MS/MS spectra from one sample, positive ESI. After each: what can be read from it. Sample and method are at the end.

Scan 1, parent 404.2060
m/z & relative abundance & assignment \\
387.1795 & 999 & C22H27O6+ (NH3 lost) \\
105.0709 & 723 &  \\
121.0650 & 541 & C8H9O+ \\
267.1227 & 294 & C14H19O5+ \\
404.2068 & 266 & C22H30NO6+ (precursor) \\
147.0652 & 119 & C6H11O4+ \\
129.0544 & 92 & C6H9O3+ \\
93.0705 & 79 & C7H9+ \\
69.0353 & 61 &  \\
369.1697 & 54 & C22H25O5+ (H2O + NH3 lost) \\
What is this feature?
C22H30NO6+; most likely C22H26O6 as [M+NH4]+. No structure assigned. tR 0.5 min.
Chance of each structure for C22H26O6 [M+NH4]+: Cc1ccc(C2OC3COC(c4ccc(C)cc4)OC3C(C(O)CO)O2)cc1: 47%; Cc1cccc(C2OC3COC(c4cccc(C)c4)OC3C(C(O)CO)O2)c1: 6%; Cc1ccccc1C1OC2COC(c3ccccc3C)OC2C(C(O)CO)O1: 5%; Cc1ccc(C2OCC(C3OC(c4ccc(C)cc4)OC3C(O)CO)O2)cc1: 4%; other: 38%

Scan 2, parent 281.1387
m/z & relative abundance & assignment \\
135.0797 & 999 & C9H11O+ \\
281.1390 & 736 & C15H21O5+ (precursor) \\
133.0640 & 410 & C9H9O+ \\
107.0863 & 342 & C8H11+ \\
147.0658 & 134 & C6H11O4+ \\
91.0555 & 133 &  \\
129.0538 & 112 & C6H9O3+ \\
69.0337 & 97 & C4H5O+ \\
111.0431 & 86 & C6H7O2+ \\
119.0840 & 71 &  \\
Best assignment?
Ion formula C15H21O5+; adduct and structure open. tR 0.7 min.

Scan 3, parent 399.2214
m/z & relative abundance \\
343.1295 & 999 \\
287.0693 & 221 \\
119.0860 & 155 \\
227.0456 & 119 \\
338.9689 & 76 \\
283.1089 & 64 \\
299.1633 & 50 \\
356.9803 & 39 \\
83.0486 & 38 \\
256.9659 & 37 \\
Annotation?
Not annotated. tR 0.9 min.

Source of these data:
Source: Rattus norvegicus
Study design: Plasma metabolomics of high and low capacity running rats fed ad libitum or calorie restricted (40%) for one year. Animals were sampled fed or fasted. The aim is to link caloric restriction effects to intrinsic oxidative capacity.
Sample metadata: feeding state: Fed; method: reversed phase LC-QTOF; treatment: caloric restriction 40%; genotype: high capacity runner; material: plasma; time: 52 weeks of diet
Data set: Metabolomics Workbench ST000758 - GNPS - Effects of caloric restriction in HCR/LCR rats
